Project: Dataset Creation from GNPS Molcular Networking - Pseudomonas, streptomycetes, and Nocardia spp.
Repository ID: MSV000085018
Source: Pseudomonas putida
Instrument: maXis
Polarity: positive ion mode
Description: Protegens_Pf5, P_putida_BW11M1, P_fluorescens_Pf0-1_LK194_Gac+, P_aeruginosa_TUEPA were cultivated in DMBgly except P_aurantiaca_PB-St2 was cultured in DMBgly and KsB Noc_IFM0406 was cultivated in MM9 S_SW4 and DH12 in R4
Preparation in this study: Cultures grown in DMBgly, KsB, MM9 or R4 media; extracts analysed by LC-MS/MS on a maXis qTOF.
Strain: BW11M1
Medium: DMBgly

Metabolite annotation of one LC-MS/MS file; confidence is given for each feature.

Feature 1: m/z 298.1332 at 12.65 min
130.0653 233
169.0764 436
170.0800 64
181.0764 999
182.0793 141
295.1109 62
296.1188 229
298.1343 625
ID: C20H16N3+; most likely C20H15N3 as [M+H]+. No structure assigned.
Candidates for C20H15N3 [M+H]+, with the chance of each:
1-(1H-indol-3-ylmethyl)-9H-pyrido[3,4-b]indole, c1ccc2c(Cc3nccc4c3[nH]c3ccccc34)c[nH]c2c1 40%
3-[5-(1H-indol-3-yl)-1H-pyrrol-2-yl]-1H-indole, c1ccc2c(-c3ccc(-c4c[nH]c5ccccc45)[nH]3)c[nH]c2c1 5%
4-(indol-1-ylmethyl)-3H-pyrrolo[2,3-c]quinoline, c1ccc2c(c1)ccn2Cc1nc2ccccc2c2cc[nH]c12 4%
2-[4-(1H-indol-2-yl)-1H-pyrrol-3-yl]-1H-indole, c1ccc2[nH]c(-c3c[nH]cc3-c3cc4ccccc4[nH]3)cc2c1 4%
none of these 47%

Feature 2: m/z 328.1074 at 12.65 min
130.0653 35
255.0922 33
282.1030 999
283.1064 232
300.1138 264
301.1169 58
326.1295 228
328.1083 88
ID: Peaks explained: 300.1138 C19H14N3O+, 282.1030 C19H12N3+. C20H14N3O2+; most likely C20H13N3O2 as [M+H]+. No structure assigned.
Candidates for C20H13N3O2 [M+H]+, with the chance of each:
1-(1H-indol-3-yl)-9H-pyrido[3,4-b]indole-3-carboxylic acid, O=C(O)c1cc2c([nH]c3ccccc32)c(-c2c[nH]c3ccccc23)n1 45%
Bisindolylmaleimide, O=C1N=C(O)C(c2c[nH]c3ccccc23)=C1c1c[nH]c2ccccc12 7%
5,8-diphenylpyrido[3,4-d]pyridazine-7-carboxylic acid, O=C(O)c1nc(-c2ccccc2)c2cnncc2c1-c1ccccc1 5%
O=C1NC(O)c2c1c1c3ccccc3[nH]c1c1[nH]c3ccccc3c21 3%
none of these 40%

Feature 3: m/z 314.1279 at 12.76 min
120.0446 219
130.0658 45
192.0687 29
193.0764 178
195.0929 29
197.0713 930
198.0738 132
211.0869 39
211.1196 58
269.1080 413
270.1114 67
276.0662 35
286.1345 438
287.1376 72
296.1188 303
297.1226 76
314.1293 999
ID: C20H16N3O+; most likely C20H15N3O as [M+H]+. No structure assigned.

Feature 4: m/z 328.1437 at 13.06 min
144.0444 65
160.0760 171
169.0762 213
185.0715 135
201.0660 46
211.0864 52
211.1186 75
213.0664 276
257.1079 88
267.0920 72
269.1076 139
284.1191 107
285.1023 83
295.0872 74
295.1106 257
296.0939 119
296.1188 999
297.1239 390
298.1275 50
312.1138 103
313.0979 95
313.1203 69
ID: C21H18N3O+; most likely C21H17N3O as [M+H]+. No structure assigned.

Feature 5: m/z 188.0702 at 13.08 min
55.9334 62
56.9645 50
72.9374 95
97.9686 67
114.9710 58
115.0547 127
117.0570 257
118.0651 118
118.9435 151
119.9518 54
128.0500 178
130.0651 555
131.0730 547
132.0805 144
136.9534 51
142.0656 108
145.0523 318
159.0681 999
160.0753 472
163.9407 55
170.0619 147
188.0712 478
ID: Composition C11H10NO2+; not identified further.

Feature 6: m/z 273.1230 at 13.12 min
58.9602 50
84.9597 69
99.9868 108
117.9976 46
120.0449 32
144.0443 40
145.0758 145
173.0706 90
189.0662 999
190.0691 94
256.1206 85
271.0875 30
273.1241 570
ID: Composition C15H17N2O3+; not identified further.

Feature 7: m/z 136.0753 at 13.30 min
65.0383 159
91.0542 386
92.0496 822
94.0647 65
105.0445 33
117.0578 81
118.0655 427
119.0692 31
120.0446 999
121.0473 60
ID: Composition C8H10NO+; not identified further.

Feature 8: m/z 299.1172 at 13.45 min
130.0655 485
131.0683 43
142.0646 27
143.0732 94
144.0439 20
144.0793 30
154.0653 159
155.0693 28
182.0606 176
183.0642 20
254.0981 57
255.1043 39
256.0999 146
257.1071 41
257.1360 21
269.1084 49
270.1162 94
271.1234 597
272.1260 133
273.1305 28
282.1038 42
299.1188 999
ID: C20H15N2O+; most likely C20H14N2O as [M+H]+. No structure assigned. Class: Indoles and derivatives.
Candidates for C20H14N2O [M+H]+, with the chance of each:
O=C1Cc2c([nH]c3ccccc23)C=Cc2c1[nH]c1ccccc21 (in silico) 9%
O=C1C(=Cc2c[nH]c3ccccc23)Cc2c1[nH]c1ccccc21 (in silico) 3%
none of these 88%

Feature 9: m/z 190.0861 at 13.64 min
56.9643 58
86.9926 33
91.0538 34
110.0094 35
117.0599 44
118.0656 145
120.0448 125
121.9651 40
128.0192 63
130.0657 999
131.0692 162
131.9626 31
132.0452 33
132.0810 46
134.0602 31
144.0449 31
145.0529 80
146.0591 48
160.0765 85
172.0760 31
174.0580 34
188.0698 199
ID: Fragment formulas: 130.0657 C9H8N+, 118.0656 C8H8N+. C11H12NO2+; most likely C11H11NO2 as [M+H]+. No structure assigned.

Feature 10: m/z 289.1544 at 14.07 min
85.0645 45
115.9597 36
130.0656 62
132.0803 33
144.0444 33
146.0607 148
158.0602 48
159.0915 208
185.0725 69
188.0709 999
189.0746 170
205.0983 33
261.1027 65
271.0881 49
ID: Level 3: C16H20N2O3 | [M+H]+ | Trp-C5:0 or isomer | CCCCC(=O)NC(Cc1c[nH]c2ccccc12)C(=O)O

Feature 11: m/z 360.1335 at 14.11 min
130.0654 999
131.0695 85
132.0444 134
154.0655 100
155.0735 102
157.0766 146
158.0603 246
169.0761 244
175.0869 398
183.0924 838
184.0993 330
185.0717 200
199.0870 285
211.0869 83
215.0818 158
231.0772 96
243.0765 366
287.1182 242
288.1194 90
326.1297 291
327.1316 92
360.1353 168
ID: Main product ions: 243.0765 C13H11N2O3+, 199.0870 C12H11N2O+, 183.0924 C12H11N2+, 175.0869 C10H11N2O+, 158.0603 C10H8NO+, 130.0654 C9H8N+. Composition C21H18N3O3+; not identified further.

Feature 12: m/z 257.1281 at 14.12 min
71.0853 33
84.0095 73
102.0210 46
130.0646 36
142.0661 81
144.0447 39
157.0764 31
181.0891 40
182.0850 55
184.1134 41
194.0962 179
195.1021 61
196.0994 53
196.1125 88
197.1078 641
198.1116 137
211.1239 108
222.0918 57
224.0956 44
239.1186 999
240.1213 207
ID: Composition C15H17N2O2+; not identified further.

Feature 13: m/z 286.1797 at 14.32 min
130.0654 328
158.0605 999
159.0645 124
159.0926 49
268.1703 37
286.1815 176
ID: C18H24NO2+; most likely C18H23NO2 as [M+H]+. No structure assigned. Class: Indoles and derivatives.

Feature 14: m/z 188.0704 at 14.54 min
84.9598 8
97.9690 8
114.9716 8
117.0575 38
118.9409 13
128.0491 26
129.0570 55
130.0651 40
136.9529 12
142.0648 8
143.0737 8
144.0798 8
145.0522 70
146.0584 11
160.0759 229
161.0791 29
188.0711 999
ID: Composition C11H10NO2+; not identified further.

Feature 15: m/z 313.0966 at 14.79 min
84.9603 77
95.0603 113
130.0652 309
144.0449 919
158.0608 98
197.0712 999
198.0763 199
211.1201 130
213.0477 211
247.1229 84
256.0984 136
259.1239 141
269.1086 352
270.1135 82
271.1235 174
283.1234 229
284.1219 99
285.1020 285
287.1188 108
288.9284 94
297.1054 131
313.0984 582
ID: Composition C20H13N2O2+; not identified further. This ion alone may not settle the call.

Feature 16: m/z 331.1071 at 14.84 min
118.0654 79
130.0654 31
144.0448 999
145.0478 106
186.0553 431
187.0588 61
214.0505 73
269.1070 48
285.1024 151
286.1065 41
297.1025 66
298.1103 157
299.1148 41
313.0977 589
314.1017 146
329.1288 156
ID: C20H15N2O3+; most likely C20H14N2O3 as [M+H]+. No structure assigned.

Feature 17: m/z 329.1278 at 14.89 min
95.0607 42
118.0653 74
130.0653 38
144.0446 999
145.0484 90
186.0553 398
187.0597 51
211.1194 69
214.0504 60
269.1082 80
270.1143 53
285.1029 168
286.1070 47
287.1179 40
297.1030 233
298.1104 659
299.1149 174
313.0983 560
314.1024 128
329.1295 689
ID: C21H17N2O2+; most likely C21H16N2O2 as [M+H]+. No structure assigned.

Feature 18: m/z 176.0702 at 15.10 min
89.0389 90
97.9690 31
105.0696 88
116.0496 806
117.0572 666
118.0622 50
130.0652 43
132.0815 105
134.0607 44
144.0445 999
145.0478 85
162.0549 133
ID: C10H10NO2+; most likely C10H9NO2 as [M+H]+. No structure assigned.

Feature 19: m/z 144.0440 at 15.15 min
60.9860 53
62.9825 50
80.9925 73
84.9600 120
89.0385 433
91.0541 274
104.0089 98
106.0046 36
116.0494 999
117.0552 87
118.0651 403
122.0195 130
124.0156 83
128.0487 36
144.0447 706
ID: Fragment formulas: 116.0494 C8H6N+, 89.0385 C7H5+. Composition C9H6NO+; not identified further.

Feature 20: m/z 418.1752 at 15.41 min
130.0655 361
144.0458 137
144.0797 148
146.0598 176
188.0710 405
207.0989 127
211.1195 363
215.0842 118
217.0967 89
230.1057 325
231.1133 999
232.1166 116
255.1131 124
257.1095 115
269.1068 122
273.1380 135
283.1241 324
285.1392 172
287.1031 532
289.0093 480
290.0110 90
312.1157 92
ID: C24H24N3O4+; most likely C24H23N3O4 as [M+H]+. No structure assigned.

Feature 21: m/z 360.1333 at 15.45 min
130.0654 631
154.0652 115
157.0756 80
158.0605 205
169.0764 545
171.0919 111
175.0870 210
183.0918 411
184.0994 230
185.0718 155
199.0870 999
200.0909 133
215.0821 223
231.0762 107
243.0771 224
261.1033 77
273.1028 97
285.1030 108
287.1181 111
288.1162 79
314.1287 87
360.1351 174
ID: C21H18N3O3+; most likely C21H17N3O3 as [M+H]+. No structure assigned.

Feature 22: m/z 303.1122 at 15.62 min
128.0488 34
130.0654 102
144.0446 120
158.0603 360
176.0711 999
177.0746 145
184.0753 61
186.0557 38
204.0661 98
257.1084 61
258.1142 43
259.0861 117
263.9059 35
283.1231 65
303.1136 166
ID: C19H15N2O2+; most likely C19H14N2O2 as [M+H]+. No structure assigned.

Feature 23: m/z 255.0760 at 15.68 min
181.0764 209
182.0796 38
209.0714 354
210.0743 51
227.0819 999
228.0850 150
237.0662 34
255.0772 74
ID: C14H11N2O3+; most likely C14H10N2O3 as [M+H]+. No structure assigned.
Candidates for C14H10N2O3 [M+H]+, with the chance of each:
9H-Pyrido(3,4-b)indole-3-carboxylic acid, 1-acetyl-, CC(=O)c1nc(C(=O)O)cc2c1[nH]c1ccccc12 15%
O=C(O)c1cc2c([nH]c3ccccc32)c(C=CO)n1 (in silico) 10%
none of these 75%

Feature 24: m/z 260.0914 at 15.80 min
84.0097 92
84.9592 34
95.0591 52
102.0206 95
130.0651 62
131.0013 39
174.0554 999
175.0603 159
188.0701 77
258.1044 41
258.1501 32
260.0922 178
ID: C14H14NO4+; most likely C14H13NO4 as [M+H]+. No structure assigned.

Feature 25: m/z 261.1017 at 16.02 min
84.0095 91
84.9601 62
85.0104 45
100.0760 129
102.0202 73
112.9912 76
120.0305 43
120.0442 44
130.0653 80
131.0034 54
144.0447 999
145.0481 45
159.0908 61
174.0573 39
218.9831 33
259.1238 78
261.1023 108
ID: C17H13N2O+; most likely C17H12N2O as [M+H]+. No structure assigned.
